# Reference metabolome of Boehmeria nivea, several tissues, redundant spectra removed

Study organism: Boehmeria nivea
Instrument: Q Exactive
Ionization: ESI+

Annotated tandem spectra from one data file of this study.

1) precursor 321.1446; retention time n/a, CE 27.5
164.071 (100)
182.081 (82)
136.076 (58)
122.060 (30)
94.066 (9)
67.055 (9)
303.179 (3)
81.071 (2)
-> Composition C16H21N2O5+; not identified further. (p = 0.98).
Fragment ions: 67.055: C5H7+ | 94.066: C6H8N+ | 122.060: C7H8NO+ loss of C9H13NO4 | 136.076: C8H10NO+ loss of C8H11NO4 | 164.071: C9H10NO2+ loss of C7H11NO3 | 182.081: C9H12NO3+ loss of C7H9NO2

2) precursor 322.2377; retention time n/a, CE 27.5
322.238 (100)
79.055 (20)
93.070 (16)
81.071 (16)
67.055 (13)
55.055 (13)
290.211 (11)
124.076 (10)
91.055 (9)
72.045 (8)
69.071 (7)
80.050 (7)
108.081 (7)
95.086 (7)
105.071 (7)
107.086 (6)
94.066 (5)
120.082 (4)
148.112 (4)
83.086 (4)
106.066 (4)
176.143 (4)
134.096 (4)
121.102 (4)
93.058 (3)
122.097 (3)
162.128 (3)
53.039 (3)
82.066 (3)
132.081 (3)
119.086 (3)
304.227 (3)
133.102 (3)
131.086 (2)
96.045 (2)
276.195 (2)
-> Composition C19H32NO3+; not identified further. (p = 1.00).
Fragment ions: 53.039: C4H5+ | 55.055: C4H7+ | 67.055: C5H7+ | 69.071: C5H9+ | 72.045: C3H6NO+ | 79.055: C6H7+ | 80.050: C5H6N+ | 81.071: C6H9+ | 82.066: C5H8N+ | 83.086: C6H11+ | 91.055: C7H7+ | 93.058: C6H7N+• | 93.070: C7H9+ | 94.066: C6H8N+ | 95.086: C7H11+ | 96.045: C5H6NO+ | 105.071: C8H9+ | 106.066: C7H8N+ | 107.086: C8H11+ | 108.081: C7H10N+ | 119.086: C9H11+ | 120.082: C8H10N+ | 121.102: C9H13+ | 122.097: C8H12N+ | 124.076: C7H10NO+ loss of C12H22O2 | 131.086: C10H11+ loss of C9H21NO3 | 132.081: C9H10N+ loss of C10H22O3 | 133.102: C10H13+ loss of C9H19NO3 | 134.096: C9H12N+ loss of C10H20O3 | 148.112: C10H14N+ loss of C9H18O3 | 162.128: C11H16N+ loss of C8H16O3 | 176.143: C12H18N+ loss of C7H14O3 | 304.227: C19H30NO2+ loss of H2O | 322.238: C19H32NO3+ (precursor)

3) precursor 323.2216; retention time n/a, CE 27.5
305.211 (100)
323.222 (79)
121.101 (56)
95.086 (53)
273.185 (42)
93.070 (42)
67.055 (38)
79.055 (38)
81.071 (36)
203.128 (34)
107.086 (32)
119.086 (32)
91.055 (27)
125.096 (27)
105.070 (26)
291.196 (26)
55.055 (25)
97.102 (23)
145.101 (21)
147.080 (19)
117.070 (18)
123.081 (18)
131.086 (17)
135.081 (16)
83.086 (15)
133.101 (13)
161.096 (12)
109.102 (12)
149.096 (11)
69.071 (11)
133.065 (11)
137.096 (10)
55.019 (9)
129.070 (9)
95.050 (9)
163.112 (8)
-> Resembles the [M+H-H2O]+ spectrum of FA 18:3;O2 (m/z 293.2111); the precursor differs by +CH2O. Ion formula C19H31O4+. Treat the relationship as a lead only.
Fragment ions: 55.019: C3H3O+ | 55.055: C4H7+ | 67.055: C5H7+ | 69.071: C5H9+ | 79.055: C6H7+ | 81.071: C6H9+ | 83.086: C6H11+ | 91.055: C7H7+ | 93.070: C7H9+ | 95.050: C6H7O+ | 95.086: C7H11+ | 97.102: C7H13+ | 105.070: C8H9+ | 107.086: C8H11+ | 109.102: C8H13+ | 117.070: C9H9+ | 119.086: C9H11+ | 121.101: C9H13+ | 123.081: C8H11O+ | 125.096: C8H13O+ loss of C11H18O3 | 131.086: C10H11+ loss of C9H20O4 | 133.101: C10H13+ loss of C9H18O4 | 135.081: C9H11O+ loss of C10H20O3 | 137.096: C9H13O+ loss of C10H18O3 | 145.101: C11H13+ loss of C8H18O4 | 147.080: C10H11O+ loss of C9H20O3 | 149.096: C10H13O+ loss of C9H18O3 | 161.096: C11H13O+ loss of C8H18O3 | 163.112: C11H15O+ loss of C8H16O3 | 305.211: C19H29O3+ loss of H2O | 323.222: C19H31O4+ (precursor)

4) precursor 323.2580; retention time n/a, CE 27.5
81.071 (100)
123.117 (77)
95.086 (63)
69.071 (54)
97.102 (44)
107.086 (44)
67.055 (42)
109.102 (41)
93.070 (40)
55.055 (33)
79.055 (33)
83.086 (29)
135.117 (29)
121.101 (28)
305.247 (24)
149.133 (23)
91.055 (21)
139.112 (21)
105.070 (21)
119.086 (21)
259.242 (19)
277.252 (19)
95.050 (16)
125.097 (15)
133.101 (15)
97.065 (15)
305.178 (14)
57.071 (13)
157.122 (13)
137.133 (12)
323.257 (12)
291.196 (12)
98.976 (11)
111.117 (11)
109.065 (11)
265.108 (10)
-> Composition C20H35O3+; not identified further. (p = 0.99).
Fragment ions: 55.055: C4H7+ | 57.071: C4H9+ | 67.055: C5H7+ | 69.071: C5H9+ | 79.055: C6H7+ | 81.071: C6H9+ | 83.086: C6H11+ | 91.055: C7H7+ | 93.070: C7H9+ | 95.050: C6H7O+ | 95.086: C7H11+ | 97.065: C6H9O+ | 97.102: C7H13+ | 105.070: C8H9+ | 107.086: C8H11+ | 109.065: C7H9O+ | 109.102: C8H13+ | 111.117: C8H15+ | 119.086: C9H11+ | 121.101: C9H13+ | 123.117: C9H15+ | 125.097: C8H13O+ loss of C12H22O2 | 133.101: C10H13+ loss of C10H22O3 | 135.117: C10H15+ loss of C10H20O3 | 137.133: C10H17+ loss of C10H18O3 | 139.112: C9H15O+ loss of C11H20O2 | 149.133: C11H17+ loss of C9H18O3 | 157.122: C9H17O2+ loss of C11H18O | 259.242: C19H31+ loss of CH2O2 + H2O | 323.257: C20H35O3+ (precursor)

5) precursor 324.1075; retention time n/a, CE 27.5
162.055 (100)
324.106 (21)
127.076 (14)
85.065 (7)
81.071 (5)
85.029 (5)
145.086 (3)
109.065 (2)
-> Composition C15H18NO7+; not identified further. (p = 0.99).
Fragment ions: 81.071: C6H9+ | 85.029: C4H5O2+ | 85.065: C5H9O+ | 127.076: C7H11O2+ loss of C8H7NO5 | 162.055: C9H8NO2+ loss of C6H10O5 | 324.106: C15H18NO7+ (precursor)

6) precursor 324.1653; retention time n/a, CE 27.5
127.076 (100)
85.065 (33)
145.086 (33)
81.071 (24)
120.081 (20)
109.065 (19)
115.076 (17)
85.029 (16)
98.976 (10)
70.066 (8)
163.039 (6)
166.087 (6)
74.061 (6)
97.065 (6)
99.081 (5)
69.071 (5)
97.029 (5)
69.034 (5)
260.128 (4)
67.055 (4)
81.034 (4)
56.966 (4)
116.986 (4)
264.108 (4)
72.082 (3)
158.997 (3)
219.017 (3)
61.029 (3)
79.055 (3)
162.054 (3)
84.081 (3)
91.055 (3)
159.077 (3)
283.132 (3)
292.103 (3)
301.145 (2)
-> Ion C13H26NO8+, likely [M+NH4]+ of C13H22O8; structure open. (p = 0.98).
Fragment ions: 67.055: C5H7+ | 69.034: C4H5O+ | 69.071: C5H9+ | 81.034: C5H5O+ | 81.071: C6H9+ | 85.029: C4H5O2+ | 85.065: C5H9O+ | 97.029: C5H5O2+ | 97.065: C6H9O+ | 99.081: C6H11O+ | 109.065: C7H9O+ | 115.076: C6H11O2+ | 127.076: C7H11O2+ loss of C6H15NO6 | 145.086: C7H13O3+ loss of C6H13NO5 | 163.039: C9H7O3+ loss of C4H19NO5 | 166.087: C9H12NO2+ loss of C4H14O6

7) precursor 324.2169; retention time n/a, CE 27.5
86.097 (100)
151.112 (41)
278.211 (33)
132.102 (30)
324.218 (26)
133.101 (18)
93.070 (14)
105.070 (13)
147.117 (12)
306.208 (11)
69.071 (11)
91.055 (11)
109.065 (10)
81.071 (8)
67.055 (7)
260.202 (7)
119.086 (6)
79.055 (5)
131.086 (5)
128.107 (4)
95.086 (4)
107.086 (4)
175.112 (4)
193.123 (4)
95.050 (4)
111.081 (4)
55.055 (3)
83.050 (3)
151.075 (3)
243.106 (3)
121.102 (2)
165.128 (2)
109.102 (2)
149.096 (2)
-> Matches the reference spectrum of JA-L-Ile. Formula C18H29NO4, ion [M+H]+, structure CCC=CCC1C(=O)CCC1CC(=O)NC(C(=O)O)C(C)CC. Isomers are not excluded. Compound class: Organic acids and derivatives > Carboxylic acids and derivatives.
Fragment ions: 55.055: C4H7+ | 67.055: C5H7+ | 69.071: C5H9+ | 79.055: C6H7+ | 81.071: C6H9+ | 83.050: C5H7O+ | 86.097: C5H12N+ | 91.055: C7H7+ | 93.070: C7H9+ | 95.050: C6H7O+ | 95.086: C7H11+ | 105.070: C8H9+ | 107.086: C8H11+ | 109.065: C7H9O+ | 109.102: C8H13+ | 111.081: C7H11O+ | 119.086: C9H11+ | 121.102: C9H13+ | 128.107: C7H14NO+ loss of C11H16O3 | 131.086: C10H11+ loss of C8H19NO4 | 132.102: C6H14NO2+ loss of C12H16O2 | 133.101: C10H13+ loss of C8H17NO4 | 147.117: C11H15+ loss of C7H15NO4 | 149.096: C10H13O+ loss of C8H17NO3 | 151.112: C10H15O+ loss of C8H15NO3 | 165.128: C11H17O+ loss of C7H13NO3 | 175.112: C12H15O+ loss of C6H15NO3 | 193.123: C12H17O2+ loss of C6H13NO2 | 260.202: C17H26NO+ loss of CH2O2 + H2O | 278.211: C17H28NO2+ loss of CH2O2 | 324.218: C18H30NO4+ (precursor)

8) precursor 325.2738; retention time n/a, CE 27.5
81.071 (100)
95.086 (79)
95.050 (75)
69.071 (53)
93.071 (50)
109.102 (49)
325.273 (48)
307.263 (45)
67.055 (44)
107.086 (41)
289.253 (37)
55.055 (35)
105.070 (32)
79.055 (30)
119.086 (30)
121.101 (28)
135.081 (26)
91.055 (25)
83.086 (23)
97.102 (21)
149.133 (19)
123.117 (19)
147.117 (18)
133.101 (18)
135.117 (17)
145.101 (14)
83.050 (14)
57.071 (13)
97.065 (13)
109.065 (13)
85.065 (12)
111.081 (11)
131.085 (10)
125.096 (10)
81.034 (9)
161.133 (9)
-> Level 3: related to FA 20:3;O2, with +H2 -O (-13.9793 Da). Likely C20H36O3, observed as [M+H]+. Most simply a carbonyl reduced to CH2, position undetermined. Treat the relationship as a lead only.
Fragment ions: 55.055: C4H7+ | 57.071: C4H9+ | 67.055: C5H7+ | 69.071: C5H9+ | 79.055: C6H7+ | 81.034: C5H5O+ | 81.071: C6H9+ | 83.086: C6H11+ | 91.055: C7H7+ | 93.071: C7H9+ | 95.050: C6H7O+ | 95.086: C7H11+ | 97.065: C6H9O+ | 97.102: C7H13+ | 105.070: C8H9+ | 107.086: C8H11+ | 109.065: C7H9O+ | 109.102: C8H13+ | 111.081: C7H11O+ | 119.086: C9H11+ | 121.101: C9H13+ | 123.117: C9H15+ | 131.085: C10H11+ loss of C10H26O3 | 133.101: C10H13+ loss of C10H24O3 | 135.081: C9H11O+ loss of C11H26O2 | 135.117: C10H15+ loss of C10H22O3 | 145.101: C11H13+ loss of C9H24O3 | 147.117: C11H15+ loss of C9H22O3 | 149.133: C11H17+ loss of C9H20O3 | 289.253: C20H33O+ loss of 2 H2O | 325.273: C20H37O3+ (precursor)

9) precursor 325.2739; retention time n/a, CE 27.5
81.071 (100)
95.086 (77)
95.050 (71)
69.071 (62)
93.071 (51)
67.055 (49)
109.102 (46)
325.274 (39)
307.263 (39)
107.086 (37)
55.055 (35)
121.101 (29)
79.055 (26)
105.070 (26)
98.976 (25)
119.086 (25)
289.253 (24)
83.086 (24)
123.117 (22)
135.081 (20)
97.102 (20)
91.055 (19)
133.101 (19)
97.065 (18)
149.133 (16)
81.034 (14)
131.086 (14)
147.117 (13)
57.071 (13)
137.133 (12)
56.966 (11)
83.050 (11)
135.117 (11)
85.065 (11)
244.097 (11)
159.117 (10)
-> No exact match. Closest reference: FA 18:1;O2 ([M+H-H2O]+ 297.2424), shifted by +28.0313 (+C2H4). Ion formula C20H37O3+. Suggests C2H4 more (chain two carbons longer, or two methyls). The scaffold is a hypothesis.
Fragment ions: 55.055: C4H7+ | 57.071: C4H9+ | 67.055: C5H7+ | 69.071: C5H9+ | 79.055: C6H7+ | 81.071: C6H9+ | 83.050: C5H7O+ | 83.086: C6H11+ | 85.065: C5H9O+ | 91.055: C7H7+ | 93.071: C7H9+ | 95.086: C7H11+ | 97.065: C6H9O+ | 97.102: C7H13+ | 105.070: C8H9+ | 107.086: C8H11+ | 109.102: C8H13+ | 119.086: C9H11+ | 121.101: C9H13+ | 123.117: C9H15+ | 131.086: C10H11+ loss of C10H26O3 | 133.101: C10H13+ loss of C10H24O3 | 135.081: C9H11O+ loss of C11H26O2 | 135.117: C10H15+ loss of C10H22O3 | 137.133: C10H17+ loss of C10H20O3 | 147.117: C11H15+ loss of C9H22O3 | 149.133: C11H17+ loss of C9H20O3 | 159.117: C12H15+ loss of C8H22O3 | 289.253: C20H33O+ loss of 2 H2O | 325.274: C20H37O3+ (precursor)

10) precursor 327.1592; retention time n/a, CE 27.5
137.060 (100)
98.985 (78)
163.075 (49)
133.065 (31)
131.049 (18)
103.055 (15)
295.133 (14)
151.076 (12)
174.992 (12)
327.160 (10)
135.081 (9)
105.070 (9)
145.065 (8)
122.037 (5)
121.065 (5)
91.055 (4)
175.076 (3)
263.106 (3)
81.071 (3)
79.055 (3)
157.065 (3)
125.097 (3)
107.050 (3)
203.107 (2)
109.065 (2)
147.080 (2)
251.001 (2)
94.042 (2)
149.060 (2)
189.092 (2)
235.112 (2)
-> Composition C20H23O4+; not identified further. (p = 1.00).
Fragment ions: 91.055: C7H7+ | 103.055: C8H7+ | 105.070: C8H9+ | 121.065: C8H9O+ | 131.049: C9H7O+ loss of C11H16O3 | 133.065: C9H9O+ loss of C11H14O3 | 135.081: C9H11O+ loss of C11H12O3 | 137.060: C8H9O2+ loss of C12H14O2 | 145.065: C10H9O+ loss of C10H14O3 | 151.076: C9H11O2+ loss of C11H12O2 | 163.075: C10H11O2+ loss of C10H12O2 | 295.133: C19H19O3+ loss of CH4O | 327.160: C20H23O4+ (precursor)
Structure candidates, most likely first: Secoisolariciresinol, COc1cc(CC(CO)C(CO)Cc2ccc(O)c(OC)c2)ccc1O as [M+H-2H2O]+ 0.30 | CC=Cc1cc(OC)c2c(c1)C(C)C(c1ccc(O)c(OC)c1)O2 as [M+H]+ 0.05 | not listed 0.65

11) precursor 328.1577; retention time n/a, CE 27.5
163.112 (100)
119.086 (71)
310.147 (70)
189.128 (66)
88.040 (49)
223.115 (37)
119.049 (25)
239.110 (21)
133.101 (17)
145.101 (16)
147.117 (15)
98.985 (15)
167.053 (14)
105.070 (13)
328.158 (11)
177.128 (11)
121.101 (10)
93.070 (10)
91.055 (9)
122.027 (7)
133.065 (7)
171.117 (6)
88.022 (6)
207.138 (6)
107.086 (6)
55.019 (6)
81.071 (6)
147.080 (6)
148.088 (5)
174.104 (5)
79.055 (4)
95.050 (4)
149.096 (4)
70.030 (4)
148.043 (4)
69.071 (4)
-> Composition C16H26NO4S+; not identified further. (p = 0.99).
Fragment ions: 55.019: C3H3O+ | 70.030: C3H4NO+ | 79.055: C6H7+ | 81.071: C6H9+ | 88.022: C3H6NS+ | 88.040: C3H6NO2+ | 91.055: C7H7+ | 93.070: C7H9+ | 95.050: C6H7O+ | 105.070: C8H9+ | 107.086: C8H11+ | 119.049: C8H7O+ | 119.086: C9H11+ | 121.101: C9H13+ | 122.027: C3H8NO2S+ | 133.065: C9H9O+ loss of C7H17NO3S | 133.101: C10H13+ loss of C6H13NO4S | 145.101: C11H13+ loss of C5H13NO4S | 147.080: C10H11O+ loss of C6H15NO3S | 147.117: C11H15+ loss of C5H11NO4S | 149.096: C10H13O+ loss of C6H13NO3S | 163.112: C11H15O+ loss of C5H11NO3S | 167.053: C9H11OS+ loss of C7H15NO3 | 171.117: C13H15+ loss of C3H11NO4S | 177.128: C12H17O+ loss of C4H9NO3S | 189.128: C13H17O+ loss of C3H9NO3S | 207.138: C13H19O2+ loss of C3H7NO2S | 223.115: C13H19OS+ loss of C3H7NO3 | 239.110: C13H19O2S+ loss of C3H7NO2 | 310.147: C16H24NO3S+ loss of H2O | 328.158: C16H26NO4S+ (precursor)

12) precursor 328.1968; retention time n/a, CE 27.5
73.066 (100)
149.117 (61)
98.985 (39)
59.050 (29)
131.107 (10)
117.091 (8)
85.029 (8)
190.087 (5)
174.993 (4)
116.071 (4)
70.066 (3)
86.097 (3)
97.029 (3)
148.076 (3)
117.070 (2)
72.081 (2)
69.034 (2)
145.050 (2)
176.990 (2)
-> Ion C13H30NO8+, likely [M+NH4]+ of C13H26O8; structure open. (p = 0.99).
Fragment ions: 59.050: C3H7O+ | 73.066: C4H9O+ | 85.029: C4H5O2+ | 117.091: C6H13O2+ | 131.107: C7H15O2+ loss of C6H15NO6 | 149.117: C7H17O3+ loss of C6H13NO5

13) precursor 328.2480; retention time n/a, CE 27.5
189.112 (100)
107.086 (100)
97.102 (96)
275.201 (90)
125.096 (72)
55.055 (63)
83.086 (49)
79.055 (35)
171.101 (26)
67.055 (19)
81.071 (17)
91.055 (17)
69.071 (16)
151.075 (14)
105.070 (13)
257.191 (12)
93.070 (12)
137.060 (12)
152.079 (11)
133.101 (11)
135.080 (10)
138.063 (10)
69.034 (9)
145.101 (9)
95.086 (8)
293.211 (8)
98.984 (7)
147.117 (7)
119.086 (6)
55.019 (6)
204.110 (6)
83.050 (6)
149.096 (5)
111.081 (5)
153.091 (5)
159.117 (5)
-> Ion C18H34NO4+, likely [M+NH4]+ of C18H30O4; structure open. (p = 0.95).
Fragment ions: 55.019: C3H3O+ | 55.055: C4H7+ | 67.055: C5H7+ | 69.034: C4H5O+ | 69.071: C5H9+ | 79.055: C6H7+ | 81.071: C6H9+ | 83.050: C5H7O+ | 83.086: C6H11+ | 91.055: C7H7+ | 93.070: C7H9+ | 95.086: C7H11+ | 97.102: C7H13+ | 105.070: C8H9+ | 107.086: C8H11+ | 111.081: C7H11O+ | 119.086: C9H11+ | 125.096: C8H13O+ | 133.101: C10H13+ loss of C8H21NO4 | 135.080: C9H11O+ loss of C9H23NO3 | 137.060: C8H9O2+ loss of C10H25NO2 | 145.101: C11H13+ loss of C7H21NO4 | 147.117: C11H15+ loss of C7H19NO4 | 149.096: C10H13O+ loss of C8H21NO3 | 151.075: C9H11O2+ loss of C9H23NO2 | 153.091: C9H13O2+ loss of C9H21NO2 | 159.117: C12H15+ loss of C6H19NO4 | 171.101: C9H15O3+ loss of C9H19NO | 189.112: C9H17O4+ loss of C9H17N | 257.191: C18H25O+ loss of H9NO3 | 275.201: C18H27O2+ loss of 2 H2O + NH3

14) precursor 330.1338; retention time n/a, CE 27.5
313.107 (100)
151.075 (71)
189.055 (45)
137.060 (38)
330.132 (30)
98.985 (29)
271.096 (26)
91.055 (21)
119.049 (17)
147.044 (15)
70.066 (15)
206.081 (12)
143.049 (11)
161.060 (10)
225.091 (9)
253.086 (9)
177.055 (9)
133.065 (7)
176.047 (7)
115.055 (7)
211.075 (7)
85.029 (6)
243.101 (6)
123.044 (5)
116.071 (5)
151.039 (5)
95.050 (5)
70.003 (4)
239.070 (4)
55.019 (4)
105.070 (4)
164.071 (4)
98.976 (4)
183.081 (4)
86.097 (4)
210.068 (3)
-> Ion formula probably C18H20NO5+. (p = 0.76).
Fragment ions: 85.029: C4H5O2+ | 91.055: C7H7+ | 95.050: C6H7O+ | 115.055: C9H7+ | 119.049: C8H7O+ | 123.044: C7H7O2+ | 133.065: C9H9O+ loss of C9H11NO4 | 137.060: C8H9O2+ loss of C10H11NO3 | 143.049: C10H7O+ loss of C8H13NO4 | 147.044: C9H7O2+ loss of C9H13NO3 | 151.039: C8H7O3+ loss of C10H13NO2 | 151.075: C9H11O2+ loss of C9H9NO3 | 161.060: C10H9O2+ loss of C8H11NO3 | 177.055: C10H9O3+ loss of C8H11NO2 | 189.055: C11H9O3+ loss of C7H11NO2 | 206.081: C11H12NO3+ loss of C7H8O2 | 211.075: C14H11O2+ loss of C4H9NO3 | 225.091: C15H13O2+ loss of C3H7NO3 | 239.070: C15H11O3+ loss of C3H9NO2 | 313.107: C18H17O5+ loss of NH3 | 330.132: C18H20NO5+ (precursor)

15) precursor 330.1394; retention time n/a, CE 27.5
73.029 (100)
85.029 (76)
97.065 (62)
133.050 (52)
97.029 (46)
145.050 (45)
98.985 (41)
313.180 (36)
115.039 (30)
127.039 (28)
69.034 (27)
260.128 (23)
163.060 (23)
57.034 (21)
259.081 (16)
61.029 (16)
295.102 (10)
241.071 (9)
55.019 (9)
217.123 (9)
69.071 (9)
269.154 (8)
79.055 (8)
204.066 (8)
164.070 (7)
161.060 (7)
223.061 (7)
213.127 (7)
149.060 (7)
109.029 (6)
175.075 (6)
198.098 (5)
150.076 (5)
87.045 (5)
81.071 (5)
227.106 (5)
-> Ion C11H24NO10+, likely [M+NH4]+ of C11H20O10; structure open. (p = 0.94).
Fragment ions: 55.019: C3H3O+ | 57.034: C3H5O+ | 61.029: C2H5O2+ | 69.034: C4H5O+ | 69.071: C5H9+ | 73.029: C3H5O2+ | 79.055: C6H7+ | 81.071: C6H9+ | 85.029: C4H5O2+ | 87.045: C4H7O2+ | 97.029: C5H5O2+ | 97.065: C6H9O+ | 109.029: C6H5O2+ | 115.039: C5H7O3+ | 127.039: C6H7O3+ | 133.050: C5H9O4+ loss of C6H15NO6 | 145.050: C6H9O4+ loss of C5H15NO6 | 149.060: C9H9O2+ loss of C2H15NO8 | 150.076: C5H12NO4+ loss of C6H12O6 | 161.060: C10H9O2+ loss of CH15NO8 | 163.060: C6H11O5+ loss of C5H13NO5 | 164.070: C9H10NO2+ loss of C2H14O8 | 198.098: C6H16NO6+ loss of C5H8O4 | 241.071: C11H13O6+ loss of H11NO4 | 259.081: C11H15O7+ loss of H9NO3
Structure candidates for C11H20O10 [M+NH4]+, most likely first: Vicianose, OC1COC(OCC2OC(O)C(O)C(O)C2O)C(O)C1O 0.34 | Glcp-(1<->1)-Xylp, OCC1OC(OC2OCC(O)C(O)C2O)C(O)C(O)C1O 0.04 | not listed 0.62

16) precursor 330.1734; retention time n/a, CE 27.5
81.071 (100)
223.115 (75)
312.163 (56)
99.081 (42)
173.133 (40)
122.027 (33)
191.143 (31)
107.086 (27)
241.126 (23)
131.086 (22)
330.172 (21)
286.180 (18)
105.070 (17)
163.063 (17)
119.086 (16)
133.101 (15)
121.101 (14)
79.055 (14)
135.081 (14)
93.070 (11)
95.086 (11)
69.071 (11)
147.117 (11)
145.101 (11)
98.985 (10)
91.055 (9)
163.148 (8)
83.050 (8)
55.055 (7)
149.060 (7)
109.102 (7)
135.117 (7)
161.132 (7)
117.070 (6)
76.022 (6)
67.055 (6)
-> Ion C16H28NO4S+, likely [M+H]+ of C16H27NO4S; structure open. (p = 0.80).
Fragment ions: 55.055: C4H7+ | 67.055: C5H7+ | 69.071: C5H9+ | 76.022: C2H6NS+ | 79.055: C6H7+ | 81.071: C6H9+ | 83.050: C5H7O+ | 91.055: C7H7+ | 93.070: C7H9+ | 95.086: C7H11+ | 99.081: C6H11O+ | 105.070: C8H9+ | 107.086: C8H11+ | 109.102: C8H13+ | 117.070: C9H9+ | 119.086: C9H11+ | 121.101: C9H13+ | 122.027: C3H8NO2S+ | 131.086: C10H11+ loss of C6H17NO4S | 133.101: C10H13+ loss of C6H15NO4S | 135.081: C9H11O+ loss of C7H17NO3S | 135.117: C10H15+ loss of C6H13NO4S | 145.101: C11H13+ loss of C5H15NO4S | 147.117: C11H15+ loss of C5H13NO4S | 149.060: C9H9O2+ loss of C7H19NO2S | 161.132: C12H17+ loss of C4H11NO4S | 163.063: C9H9NO2+• | 163.148: C12H19+ loss of C4H9NO4S | 173.133: C13H17+ loss of C3H11NO4S | 191.143: C13H19O+ loss of C3H9NO3S | 223.115: C13H19OS+ loss of C3H9NO3 | 241.126: C13H21O2S+ loss of C3H7NO2 | 312.163: C16H26NO3S+ loss of H2O | 330.172: C16H28NO4S+ (precursor)

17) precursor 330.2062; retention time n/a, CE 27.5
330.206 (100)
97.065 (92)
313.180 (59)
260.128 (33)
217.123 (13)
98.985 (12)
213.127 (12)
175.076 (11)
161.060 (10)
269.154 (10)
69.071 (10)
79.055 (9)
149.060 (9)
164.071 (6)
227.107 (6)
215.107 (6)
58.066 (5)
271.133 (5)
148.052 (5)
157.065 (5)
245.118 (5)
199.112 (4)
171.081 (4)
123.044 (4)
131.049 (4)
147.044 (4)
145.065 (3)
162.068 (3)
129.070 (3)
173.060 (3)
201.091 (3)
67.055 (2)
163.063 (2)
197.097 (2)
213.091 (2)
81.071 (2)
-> Composition C20H28NO3+; not identified further. (p = 1.00).
Fragment ions: 58.066: C3H8N+ | 69.071: C5H9+ | 79.055: C6H7+ | 97.065: C6H9O+ | 149.060: C9H9O2+ loss of C11H19NO | 157.065: C11H9O+ loss of C9H19NO2 | 161.060: C10H9O2+ loss of C10H19NO | 164.071: C9H10NO2+ loss of C11H18O | 171.081: C12H11O+ loss of C8H17NO2 | 175.076: C11H11O2+ loss of C9H17NO | 199.112: C14H15O+ loss of C6H13NO2 | 213.127: C15H17O+ loss of C5H11NO2 | 215.107: C14H15O2+ loss of C6H13NO | 217.123: C14H17O2+ loss of C6H11NO | 227.107: C15H15O2+ loss of C5H13NO | 245.118: C15H17O3+ loss of C5H11N | 260.128: C15H18NO3+ loss of C5H10 | 269.154: C18H21O2+ loss of C2H7NO | 271.133: C17H19O3+ loss of C3H9N | 313.180: C20H25O3+ loss of NH3 | 330.206: C20H28NO3+ (precursor)

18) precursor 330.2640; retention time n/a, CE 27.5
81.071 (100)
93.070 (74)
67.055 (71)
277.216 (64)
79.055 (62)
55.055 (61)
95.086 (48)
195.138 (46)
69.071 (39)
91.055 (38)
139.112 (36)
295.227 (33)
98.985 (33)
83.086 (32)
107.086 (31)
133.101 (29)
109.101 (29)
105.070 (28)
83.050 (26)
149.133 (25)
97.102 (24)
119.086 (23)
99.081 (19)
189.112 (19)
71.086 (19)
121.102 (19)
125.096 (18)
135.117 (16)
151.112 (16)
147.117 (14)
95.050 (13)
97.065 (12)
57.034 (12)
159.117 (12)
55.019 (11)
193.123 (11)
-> Ion C18H36NO4+, likely [M+NH4]+ of C18H32O4; structure open. (p = 0.96).
Fragment ions: 55.019: C3H3O+ | 55.055: C4H7+ | 57.034: C3H5O+ | 67.055: C5H7+ | 69.071: C5H9+ | 71.086: C5H11+ | 79.055: C6H7+ | 81.071: C6H9+ | 83.050: C5H7O+ | 83.086: C6H11+ | 91.055: C7H7+ | 93.070: C7H9+ | 95.050: C6H7O+ | 95.086: C7H11+ | 97.065: C6H9O+ | 97.102: C7H13+ | 99.081: C6H11O+ | 105.070: C8H9+ | 107.086: C8H11+ | 109.101: C8H13+ | 119.086: C9H11+ | 121.102: C9H13+ | 125.096: C8H13O+ | 133.101: C10H13+ loss of C8H23NO4 | 135.117: C10H15+ loss of C8H21NO4 | 139.112: C9H15O+ loss of C9H21NO3 | 147.117: C11H15+ loss of C7H21NO4 | 149.133: C11H17+ loss of C7H19NO4 | 151.112: C10H15O+ loss of C8H21NO3 | 159.117: C12H15+ loss of C6H21NO4 | 189.112: C9H17O4+ loss of C9H19N | 277.216: C18H29O2+ loss of 2 H2O + NH3 | 295.227: C18H31O3+ loss of H2O + NH3
